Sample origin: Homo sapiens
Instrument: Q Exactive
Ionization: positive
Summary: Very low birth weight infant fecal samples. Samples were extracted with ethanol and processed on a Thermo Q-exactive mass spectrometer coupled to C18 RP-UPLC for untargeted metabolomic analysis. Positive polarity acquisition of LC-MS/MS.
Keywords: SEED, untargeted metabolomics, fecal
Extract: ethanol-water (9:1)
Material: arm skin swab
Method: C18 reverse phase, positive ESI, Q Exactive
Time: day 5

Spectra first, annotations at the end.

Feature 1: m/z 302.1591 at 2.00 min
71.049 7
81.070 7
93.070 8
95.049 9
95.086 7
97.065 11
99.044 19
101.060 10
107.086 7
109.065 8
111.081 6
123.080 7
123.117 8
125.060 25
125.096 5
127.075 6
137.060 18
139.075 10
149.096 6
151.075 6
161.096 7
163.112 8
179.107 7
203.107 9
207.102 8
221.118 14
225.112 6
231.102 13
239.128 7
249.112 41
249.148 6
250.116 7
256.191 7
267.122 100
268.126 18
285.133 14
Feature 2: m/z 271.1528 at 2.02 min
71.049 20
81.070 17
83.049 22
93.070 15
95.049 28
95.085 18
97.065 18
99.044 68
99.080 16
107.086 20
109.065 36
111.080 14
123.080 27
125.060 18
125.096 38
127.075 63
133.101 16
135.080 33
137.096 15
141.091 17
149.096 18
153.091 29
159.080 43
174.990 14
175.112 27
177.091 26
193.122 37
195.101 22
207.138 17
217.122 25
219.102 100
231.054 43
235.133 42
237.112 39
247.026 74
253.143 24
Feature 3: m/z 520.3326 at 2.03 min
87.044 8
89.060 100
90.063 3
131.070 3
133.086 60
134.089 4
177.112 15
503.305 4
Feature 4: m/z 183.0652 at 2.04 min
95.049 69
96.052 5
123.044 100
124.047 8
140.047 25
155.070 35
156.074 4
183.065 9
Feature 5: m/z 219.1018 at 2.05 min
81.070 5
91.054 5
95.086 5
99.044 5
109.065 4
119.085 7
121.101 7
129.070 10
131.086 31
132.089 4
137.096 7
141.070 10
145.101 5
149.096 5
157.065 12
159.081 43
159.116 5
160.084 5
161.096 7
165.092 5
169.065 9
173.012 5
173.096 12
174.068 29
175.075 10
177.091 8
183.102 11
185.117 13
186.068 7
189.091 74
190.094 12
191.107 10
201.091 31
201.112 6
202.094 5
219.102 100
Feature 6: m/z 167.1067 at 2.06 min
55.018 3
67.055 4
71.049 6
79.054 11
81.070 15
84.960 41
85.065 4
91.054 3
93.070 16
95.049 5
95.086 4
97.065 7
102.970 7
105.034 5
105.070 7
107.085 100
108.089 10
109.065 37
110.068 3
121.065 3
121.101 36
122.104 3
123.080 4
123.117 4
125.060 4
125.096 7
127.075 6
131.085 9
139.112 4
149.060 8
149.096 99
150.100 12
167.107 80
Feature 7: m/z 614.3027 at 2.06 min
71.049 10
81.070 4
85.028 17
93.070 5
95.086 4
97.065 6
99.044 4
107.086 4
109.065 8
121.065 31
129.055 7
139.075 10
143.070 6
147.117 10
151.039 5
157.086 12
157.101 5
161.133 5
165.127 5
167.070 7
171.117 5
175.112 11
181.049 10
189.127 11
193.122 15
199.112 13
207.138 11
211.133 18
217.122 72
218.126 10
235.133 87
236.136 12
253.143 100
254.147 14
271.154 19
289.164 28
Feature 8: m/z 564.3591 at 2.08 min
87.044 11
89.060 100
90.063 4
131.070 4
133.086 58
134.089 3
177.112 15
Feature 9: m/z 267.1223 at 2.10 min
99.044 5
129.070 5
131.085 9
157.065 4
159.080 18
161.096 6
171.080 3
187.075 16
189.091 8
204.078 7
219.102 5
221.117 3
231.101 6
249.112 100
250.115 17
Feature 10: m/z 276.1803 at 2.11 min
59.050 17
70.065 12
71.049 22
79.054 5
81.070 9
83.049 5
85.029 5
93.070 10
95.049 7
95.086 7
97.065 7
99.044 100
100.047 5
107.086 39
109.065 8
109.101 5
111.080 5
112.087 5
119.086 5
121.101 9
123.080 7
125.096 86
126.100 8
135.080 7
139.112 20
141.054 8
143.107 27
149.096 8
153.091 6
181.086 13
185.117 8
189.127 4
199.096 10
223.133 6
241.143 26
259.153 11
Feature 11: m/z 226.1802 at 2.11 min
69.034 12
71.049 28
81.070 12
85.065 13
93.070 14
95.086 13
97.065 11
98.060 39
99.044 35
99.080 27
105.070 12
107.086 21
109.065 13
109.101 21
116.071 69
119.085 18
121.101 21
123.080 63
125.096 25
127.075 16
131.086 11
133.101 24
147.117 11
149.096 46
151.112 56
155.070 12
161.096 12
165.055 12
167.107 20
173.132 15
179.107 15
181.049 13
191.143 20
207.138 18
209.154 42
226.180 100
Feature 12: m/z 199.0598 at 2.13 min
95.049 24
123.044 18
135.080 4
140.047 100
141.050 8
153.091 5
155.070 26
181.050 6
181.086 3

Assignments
1 (302.1591): Likely formula C14H20O6 ([M+NH4]+, ion C14H24NO6+). Estimated probability 0.99.
Fragment ions: 285.133 C14H21O6+ (loss of NH3) | 267.122 C14H19O5+ (loss of H2O + NH3) | 249.112 C14H17O4+ (loss of 2 H2O + NH3) | 239.128 C13H19O4+ (loss of CH5NO2) | 231.102 C14H15O3+ (loss of H9NO3) | 225.112 C12H17O4+ (loss of C2H7NO2) | 221.118 C13H17O3+ (loss of CH7NO3) | 207.102 C12H15O3+ (loss of C2H9NO3) | 203.107 C13H15O2+ (loss of CH9NO4) | 179.107 C11H15O2+ (loss of C3H9NO4) | 163.112 C11H15O+ (loss of C3H9NO5) | 161.096 C11H13O+ (loss of C3H11NO5) | 151.075 C9H11O2+ (loss of C5H13NO4) | 149.096 C10H13O+ (loss of C4H11NO5) | 139.075 C8H11O2+ (loss of C6H13NO4) | 137.060 C8H9O2+ (loss of C6H15NO4) | 127.075 C7H11O2+ (loss of C7H13NO4) | 125.060 C7H9O2+ (loss of C7H15NO4) | 123.117 C9H15+ (loss of C5H9NO6) | 111.081 C7H11O+ (loss of C7H13NO5) | 109.065 C7H9O+ (loss of C7H15NO5) | 107.086 C8H11+ (loss of C6H13NO6) | 101.060 C5H9O2+ | 99.044 C5H7O2+ | 97.065 C6H9O+ | 95.086 C7H11+ | 95.049 C6H7O+ | 93.070 C7H9+ | 81.070 C6H9+ | 71.049 C4H7O+
2 (271.1528): Composition C14H23O5+; not identified further. Another ion of the same compound would help confirm this. Estimated probability 0.95.
Fragment ions: 253.143 C14H21O4+ (loss of H2O) | 237.112 C13H17O4+ (loss of CH6O) | 235.133 C14H19O3+ (loss of 2 H2O) | 219.102 C13H15O3+ (loss of CH8O2) | 217.122 C14H17O2+ (loss of 3 H2O) | 207.138 C13H19O2+ (loss of CH2O2 + H2O) | 195.101 C11H15O3+ (loss of C3H8O2) | 193.122 C12H17O2+ (loss of C2H6O3) | 177.091 C11H13O2+ (loss of C3H10O3) | 175.112 C12H15O+ (loss of C2H8O4) | 159.080 C11H11O+ (loss of C3H12O4) | 153.091 C9H13O2+ (loss of C5H10O3) | 149.096 C10H13O+ (loss of C4H10O4) | 141.091 C8H13O2+ (loss of C6H10O3) | 137.096 C9H13O+ (loss of C5H10O4) | 135.080 C9H11O+ (loss of C5H12O4) | 133.101 C10H13+ (loss of C4H10O5) | 127.075 C7H11O2+ (loss of C7H12O3) | 125.060 C7H9O2+ (loss of C7H14O3) | 111.080 C7H11O+ (loss of C7H12O4) | 109.065 C7H9O+ (loss of C7H14O4) | 107.086 C8H11+ (loss of C6H12O5) | 99.080 C6H11O+ (loss of C8H12O4) | 99.044 C5H7O2+ (loss of C9H16O3) | 97.065 C6H9O+ (loss of C8H14O4) | 95.085 C7H11+ (loss of C7H12O5) | 95.049 C6H7O+ (loss of C8H16O4) | 93.070 C7H9+ (loss of C7H14O5) | 83.049 C5H7O+ (loss of C9H16O4) | 81.070 C6H9+ (loss of C8H14O5) | 71.049 C4H7O+
3 (520.3326): C22H46O12, seen as [M+NH4]+. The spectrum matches undecaethylene glycol, C(COCCOCCOCCO)OCCOCCOCCOCCOCCOCCOCCO (MSI level 2). Isomers are not excluded.
Fragment ions: 503.305 C22H47O12+ (loss of NH3) | 177.112 C8H17O4+ from *CCOCCOCCOCCO | 133.086 C6H13O3+ from *CCOCCOCCO | 131.070 C6H11O3+ | 89.060 C4H9O2+ from *CCOCCO | 87.044 C4H7O2+
4 (183.0652): Likely formula C9H10O4 ([M+H]+, ion C9H11O4+). Estimated probability 0.97.
Candidates for C9H10O4 [M+H]+, with the chance of each: Syringaldehyde, COc1cc(C=O)cc(OC)c1O 0.29 | 5-hydroxy-2,4-dimethoxybenzaldehyde, COc1cc(OC)c(C=O)cc1O 0.03 | 4-hydroxy-2,5-dimethoxybenzaldehyde, COc1cc(C=O)c(OC)cc1O 0.03 | something else 0.65
Fragment ions: 183.065 C9H11O4+ precursor | 155.070 C8H11O3+ (loss of CO) | 140.047 C7H8O3+• | 123.044 C7H7O2+ (loss of C2H4O2) | 95.049 C6H7O+ (loss of C3H4O3)
5 (219.1018): Composition C13H15O3+; not identified further.
Fragment ions: 219.102 C13H15O3+ precursor | 201.091 C13H13O2+ (loss of H2O) | 191.107 C12H15O2+ (loss of CO) | 189.091 C12H13O2+ (loss of CH2O) | 177.091 C11H13O2+ (loss of C2H2O) | 175.075 C11H11O2+ (loss of C2H4O) | 174.068 C11H10O2+• | 173.096 C12H13O+ (loss of CH2O2) | 169.065 C12H9O+ (loss of CH6O2) | 165.092 C10H13O2+ (loss of C3H2O) | 161.096 C11H13O+ (loss of C2H2O2) | 159.081 C11H11O+ (loss of C2H4O2) | 157.065 C11H9O+ (loss of C2H6O2) | 149.096 C10H13O+ (loss of C3H2O2) | 145.101 C11H13+ (loss of C2H2O3) | 141.070 C11H9+ (loss of C2H6O3) | 137.096 C9H13O+ (loss of C4H2O2) | 131.086 C10H11+ (loss of C3H4O3) | 129.070 C10H9+ (loss of C3H6O3) | 119.085 C9H11+ (loss of C4H4O3) | 109.065 C7H9O+ (loss of C6H6O2) | 99.044 C5H7O2+ (loss of C8H8O) | 95.086 C7H11+ (loss of C6H4O3) | 91.054 C7H7+ (loss of C6H8O3) | 81.070 C6H9+ (loss of C7H6O3)
6 (167.1067): Composition C10H15O2+; not identified further. Possibly formed in the source.
Fragment ions: 167.107 C10H15O2+ precursor | 149.096 C10H13O+ (loss of H2O) | 131.085 C10H11+ (loss of 2 H2O) | 127.075 C7H11O2+ (loss of C3H4) | 125.060 C7H9O2+ (loss of C3H6) | 109.065 C7H9O+ (loss of C3H6O) | 107.085 C8H11+ (loss of C2H4O2) | 105.070 C8H9+ (loss of C2H6O2) | 105.034 C7H5O+ (loss of C3H10O) | 97.065 C6H9O+ (loss of C4H6O) | 95.049 C6H7O+ (loss of C4H8O) | 93.070 C7H9+ (loss of C3H6O2) | 85.065 C5H9O+ (loss of C5H6O) | 81.070 C6H9+ (loss of C4H6O2) | 79.054 C6H7+ (loss of C4H8O2) | 71.049 C4H7O+ (loss of C6H8O) | 67.055 C5H7+ (loss of C5H8O2)
7 (614.3027): Likely formula C26H44O15 ([M+NH4]+, ion C26H48NO15+). Likely class: Fatty Acyls. Estimated probability 0.99.
Fragment ions: 289.164 C14H25O6+ | 271.154 C14H23O5+ | 253.143 C14H21O4+ | 235.133 C14H19O3+ | 217.122 C14H17O2+ | 211.133 C12H19O3+ | 207.138 C13H19O2+ | 199.112 C14H15O+ | 193.122 C12H17O2+ | 189.127 C13H17O+ | 181.049 C9H9O4+ | 175.112 C12H15O+ | 171.117 C13H15+ | 167.070 C9H11O3+ | 165.127 C11H17O+ | 161.133 C12H17+ | 157.101 C12H13+ | 157.086 C8H13O3+ | 151.039 C8H7O3+ | 147.117 C11H15+ | 143.070 C7H11O3+ | 139.075 C8H11O2+ | 129.055 C6H9O3+ | 121.065 C8H9O+ | 109.065 C7H9O+ | 107.086 C8H11+ | 99.044 C5H7O2+ | 97.065 C6H9O+ | 95.086 C7H11+ | 93.070 C7H9+ | 85.028 C4H5O2+ | 81.070 C6H9+ | 71.049 C4H7O+
8 (564.3591): Neutral formula C24H50O13 ([M+NH4]+); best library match dodecaethylene glycol, SMILES C(COCCOCCOCCOCCOCCOCCOCCOCCOCCOCCO)OCCO.
Fragment ions: 177.112 C8H17O4+ from *CCOCCOCCOCCO | 133.086 C6H13O3+ from *CCOCCOCCO | 131.070 C6H11O3+ | 89.060 C4H9O2+ from *CCOCCO | 87.044 C4H7O2+
9 (267.1223): Likely formula C14H18O5 ([M+H]+, ion C14H19O5+). Estimated probability 0.94.
Fragment ions: 249.112 C14H17O4+ (loss of H2O) | 231.101 C14H15O3+ (loss of 2 H2O) | 219.102 C13H15O3+ (loss of CH4O2) | 189.091 C12H13O2+ (loss of C2H6O3) | 187.075 C12H11O2+ (loss of C2H8O3) | 161.096 C11H13O+ (loss of C3H6O4) | 159.080 C11H11O+ (loss of C3H8O4) | 131.085 C10H11+ (loss of C4H8O5) | 129.070 C10H9+ (loss of C4H10O5) | 99.044 C5H7O2+ (loss of C9H12O3)
10 (276.1803): Composition C13H26NO5+; not identified further. Estimated probability 1.00.
Fragment ions: 259.153 C13H23O5+ (loss of NH3) | 241.143 C13H21O4+ (loss of H2O + NH3) | 223.133 C13H19O3+ (loss of 2 H2O + NH3) | 199.096 C10H15O4+ (loss of C3H11NO) | 185.117 C10H17O3+ (loss of C3H9NO2) | 181.086 C10H13O3+ (loss of C3H13NO2) | 149.096 C10H13O+ (loss of C3H13NO4) | 143.107 C8H15O2+ (loss of C5H11NO3) | 141.054 C7H9O3+ (loss of C6H17NO2) | 139.112 C9H15O+ (loss of C4H11NO4) | 135.080 C9H11O+ (loss of C4H15NO4) | 119.086 C9H11+ (loss of C4H15NO5) | 111.080 C7H11O+ (loss of C6H15NO4) | 109.101 C8H13+ (loss of C5H13NO5) | 109.065 C7H9O+ (loss of C6H17NO4) | 107.086 C8H11+ (loss of C5H15NO5) | 99.044 C5H7O2+ (loss of C8H19NO3) | 97.065 C6H9O+ (loss of C7H17NO4) | 95.086 C7H11+ (loss of C6H15NO5) | 95.049 C6H7O+ (loss of C7H19NO4) | 93.070 C7H9+ (loss of C6H17NO5) | 85.029 C4H5O2+ (loss of C9H21NO3) | 83.049 C5H7O+ (loss of C8H19NO4) | 81.070 C6H9+ (loss of C7H17NO5) | 79.054 C6H7+ (loss of C7H19NO5) | 71.049 C4H7O+ | 59.050 C3H7O+
11 (226.1802): Composition C13H24NO2+; not identified further.
Fragment ions: 226.180 C13H24NO2+ precursor | 209.154 C13H21O2+ (loss of NH3) | 191.143 C13H19O+ (loss of H2O + NH3) | 173.132 C13H17+ (loss of 2 H2O + NH3) | 167.107 C10H15O2+ (loss of C3H9N) | 151.112 C10H15O+ (loss of C3H9NO) | 149.096 C10H13O+ (loss of C3H11NO) | 147.117 C11H15+ (loss of C2H9NO2) | 133.101 C10H13+ (loss of C3H11NO2) | 131.086 C10H11+ (loss of C3H13NO2) | 127.075 C7H11O2+ (loss of C6H13N) | 119.085 C9H11+ (loss of C4H13NO2) | 109.101 C8H13+ (loss of C5H11NO2) | 109.065 C7H9O+ (loss of C6H15NO) | 107.086 C8H11+ (loss of C5H13NO2) | 105.070 C8H9+ (loss of C5H15NO2) | 99.080 C6H11O+ (loss of C7H13NO) | 99.044 C5H7O2+ (loss of C8H17N) | 97.065 C6H9O+ (loss of C7H15NO) | 95.086 C7H11+ (loss of C6H13NO2) | 93.070 C7H9+ (loss of C6H15NO2) | 85.065 C5H9O+ (loss of C8H15NO) | 81.070 C6H9+ (loss of C7H15NO2) | 71.049 C4H7O+ (loss of C9H17NO) | 69.034 C4H5O+ (loss of C9H19NO)
12 (199.0598): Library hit: Syringic acid; C9H10O5; [M+H]+; Oc1c(OC)cc(C(=O)O)cc1OC.
Fragment ions: 181.050 C9H9O4+ (loss of H2O) | 155.070 C8H11O3+ (loss of CO2) | 140.047 C7H8O3+• | 123.044 C7H7O2+ (loss of C2H4O3) | 95.049 C6H7O+ (loss of C3H4O4)
